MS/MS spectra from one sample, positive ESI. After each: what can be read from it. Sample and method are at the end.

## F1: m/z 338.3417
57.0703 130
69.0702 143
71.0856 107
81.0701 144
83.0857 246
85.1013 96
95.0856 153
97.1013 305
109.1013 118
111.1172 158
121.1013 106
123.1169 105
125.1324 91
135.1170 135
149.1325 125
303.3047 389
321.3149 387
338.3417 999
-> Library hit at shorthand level: FA 22:1 amide | C22H43NO | [M+H]+.
Annotated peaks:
57.0703 C4H9+
69.0702 C5H9+
71.0856 C5H11+
81.0701 C6H9+
83.0857 C6H11+
85.1013 C6H13+
95.0856 C7H11+
97.1013 C7H13+
109.1013 C8H13+
111.1172 C8H15+
121.1013 C9H13+
123.1169 C9H15+
125.1324 C9H17+
135.1170 C10H15+
149.1325 C11H17+ (C11H27NO lost)
303.3047 C22H39+ (H2O + NH3 lost)
321.3149 C22H41O+ (NH3 lost)
338.3417 precursor

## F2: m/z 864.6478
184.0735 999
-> Ion C50H91NO8P+, likely [M+H]+ of C50H90NO8P; structure open. Class: Glycerophospholipids. Confidence 0.91.
Annotated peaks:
184.0735 C5H15NO4P+

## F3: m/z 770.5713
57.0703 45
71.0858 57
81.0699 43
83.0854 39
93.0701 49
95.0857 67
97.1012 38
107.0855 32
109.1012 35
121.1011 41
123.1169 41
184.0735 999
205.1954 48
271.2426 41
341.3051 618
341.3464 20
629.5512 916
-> Composition C43H81NO8P+; not identified further. Class: Glycerophospholipids. Confidence 1.00.
Annotated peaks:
57.0703 C4H9+
71.0858 C5H11+
81.0699 C6H9+
93.0701 C7H9+
95.0857 C7H11+
121.1011 C9H13+
123.1169 C9H15+
184.0735 C5H15NO4P+
205.1954 C15H25+
271.2426 C20H31+
341.3051 C21H41O3+
629.5512 C41H73O4+ (C2H8NO4P lost)

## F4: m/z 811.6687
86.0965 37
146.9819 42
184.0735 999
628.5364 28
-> Lipid SM 42:3;O2 (C47H91N2O6P, [M+H]+); chains and positions are not fixed. Confidence 0.99.
Annotated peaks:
184.0735 C5H15NO4P+

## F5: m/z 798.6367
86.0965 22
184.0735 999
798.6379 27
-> Ion C46H89NO7P+, likely [M+H]+ of C46H88NO7P; structure open. Class: Glycerophospholipids. Confidence 0.99.
Annotated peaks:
184.0735 C5H15NO4P+
798.6379 precursor

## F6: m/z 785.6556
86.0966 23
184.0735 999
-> Lipid SM 40:2;O2 (C45H89N2O6P, [M+H]+); chains and positions are not fixed. Confidence 0.91.
Annotated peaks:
184.0735 C5H15NO4P+

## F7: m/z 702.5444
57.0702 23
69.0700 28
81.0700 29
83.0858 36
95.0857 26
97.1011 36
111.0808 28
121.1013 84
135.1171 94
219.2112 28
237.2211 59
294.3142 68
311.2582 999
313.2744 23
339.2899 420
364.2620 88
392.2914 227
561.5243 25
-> Composition C39H77NO7P+; not identified further. Class: Glycerophospholipids. Confidence 1.00.
Annotated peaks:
121.1013 C9H13+
135.1171 C10H15+
237.2211 C16H29O+
311.2582 C19H35O3+
339.2899 C21H39O3+
364.2620 C18H39NO4P+
392.2914 C20H43NO4P+

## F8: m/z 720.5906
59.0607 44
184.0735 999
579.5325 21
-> Lipid: PC O-32:0 (C40H82NO7P, [M+H]+).
Annotated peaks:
184.0735 C5H15NO4P+

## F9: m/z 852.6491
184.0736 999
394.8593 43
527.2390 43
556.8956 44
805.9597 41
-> Composition C49H91NO8P+; not identified further. Class: Glycerophospholipids. Confidence 0.94.
Annotated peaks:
184.0736 C5H15NO4P+

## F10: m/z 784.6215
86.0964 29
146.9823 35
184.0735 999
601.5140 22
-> Ion C45H87NO7P+, likely [M+H]+ of C45H86NO7P; structure open. Class: Glycerophospholipids. Confidence 0.93.
Annotated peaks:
184.0735 C5H15NO4P+

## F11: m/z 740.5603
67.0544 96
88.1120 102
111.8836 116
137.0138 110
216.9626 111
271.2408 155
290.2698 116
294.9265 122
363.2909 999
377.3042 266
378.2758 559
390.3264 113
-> Ion C42H79NO7P+, likely [M+H]+ of C42H78NO7P; structure open. Class: Glycerophospholipids. Confidence 0.98.
Annotated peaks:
67.0544 C5H7+
88.1120 C5H14N+
290.2698 C16H36NO3+
363.2909 C23H39O3+
377.3042 C24H41O3+
378.2758 C19H41NO4P+

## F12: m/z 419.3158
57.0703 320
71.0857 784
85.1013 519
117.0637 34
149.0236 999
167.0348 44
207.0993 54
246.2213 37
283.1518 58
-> Formula only (level 4): ion C26H43O4+; adduct uncertain.
Annotated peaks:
57.0703 C4H9+
71.0857 C5H11+
85.1013 C6H13+
149.0236 C8H5O3+
167.0348 C8H7O4+

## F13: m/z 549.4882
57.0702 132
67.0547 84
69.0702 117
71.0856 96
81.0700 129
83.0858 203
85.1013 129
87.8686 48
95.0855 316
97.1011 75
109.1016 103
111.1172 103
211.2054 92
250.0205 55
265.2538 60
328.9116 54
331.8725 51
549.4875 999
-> Composition C35H65O4+; not identified further. Class: Glycerolipids. Confidence 0.99.
Annotated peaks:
57.0702 C4H9+
67.0547 C5H7+
69.0702 C5H9+
71.0856 C5H11+
81.0700 C6H9+
83.0858 C6H11+
85.1013 C6H13+
95.0855 C7H11+
97.1011 C7H13+
109.1016 C8H13+
111.1172 C8H15+
211.2054 C14H27O+
265.2538 C18H33O+
549.4875 precursor

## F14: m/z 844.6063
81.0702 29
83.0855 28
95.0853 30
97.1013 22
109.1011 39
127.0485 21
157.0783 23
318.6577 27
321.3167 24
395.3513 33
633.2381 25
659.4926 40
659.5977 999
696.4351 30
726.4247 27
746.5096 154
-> PS 40:2, C46H86NO10P, [M+H]+; phosphatidylserine by its class-specific fragments.
Annotated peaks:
659.5977 C43H79O4+ (C3H8NO6P lost)

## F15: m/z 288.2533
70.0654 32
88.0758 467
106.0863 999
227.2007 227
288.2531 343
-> [M+H]+ of C16H33NO3: Lauryl diethanolamide, CCCCCCCCCCCC(=O)N(CCO)CCO, or an isomer much like it. Class: Fatty Acyls. Confidence 0.99.
Structure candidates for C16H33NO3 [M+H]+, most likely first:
Lauryl diethanolamide, CCCCCCCCCCCC(=O)N(CCO)CCO: 0.16
not listed: 0.84
Annotated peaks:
88.0758 C4H10NO+
106.0863 C4H12NO2+ (C12H22O lost)
227.2007 C14H27O2+ (C2H7NO lost)
288.2531 precursor

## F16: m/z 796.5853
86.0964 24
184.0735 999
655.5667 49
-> Ion C45H83NO8P+, likely [M+H]+ of C45H82NO8P; structure open. Class: Glycerophospholipids. Confidence 1.00.
Annotated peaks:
184.0735 C5H15NO4P+
655.5667 C43H75O4+ (C2H8NO4P lost)

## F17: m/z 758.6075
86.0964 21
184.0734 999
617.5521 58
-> Ion C43H85NO7P+, likely [M+H]+ of C43H84NO7P; structure open. Class: Glycerophospholipids. Confidence 0.98.
Annotated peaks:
184.0734 C5H15NO4P+
617.5521 C40H73O4+ (C3H12NO3P lost)

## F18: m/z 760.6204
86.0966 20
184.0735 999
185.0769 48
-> Lipid PC O-35:1 (C43H86NO7P, [M+H]+); chains and positions are not fixed. Confidence 0.93.
Annotated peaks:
184.0735 C5H15NO4P+

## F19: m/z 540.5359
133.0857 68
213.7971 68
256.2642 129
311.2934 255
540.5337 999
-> Composition C34H70NO3+; not identified further. Class: Fatty Acyls. Confidence 0.99.
Annotated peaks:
256.2642 C16H34NO+
311.2934 C20H39O2+
540.5337 precursor

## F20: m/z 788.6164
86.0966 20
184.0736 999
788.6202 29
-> Ion C44H87NO8P+, likely [M+H]+ of C44H86NO8P; structure open. Class: Glycerophospholipids. Confidence 0.99.
Annotated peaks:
184.0736 C5H15NO4P+
788.6202 precursor

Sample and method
Organism or sample type: Homo sapiens
MS platform: Thermo Q Exactive Orbitrap
Preparation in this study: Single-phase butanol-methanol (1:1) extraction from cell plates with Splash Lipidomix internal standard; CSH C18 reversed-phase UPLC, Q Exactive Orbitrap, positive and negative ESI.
Extract: butanol-methanol (1:1)
Material: LNCaP AI cells
Method: positive polarity, reversed-phase C18
Strain: LNCaP AI
Run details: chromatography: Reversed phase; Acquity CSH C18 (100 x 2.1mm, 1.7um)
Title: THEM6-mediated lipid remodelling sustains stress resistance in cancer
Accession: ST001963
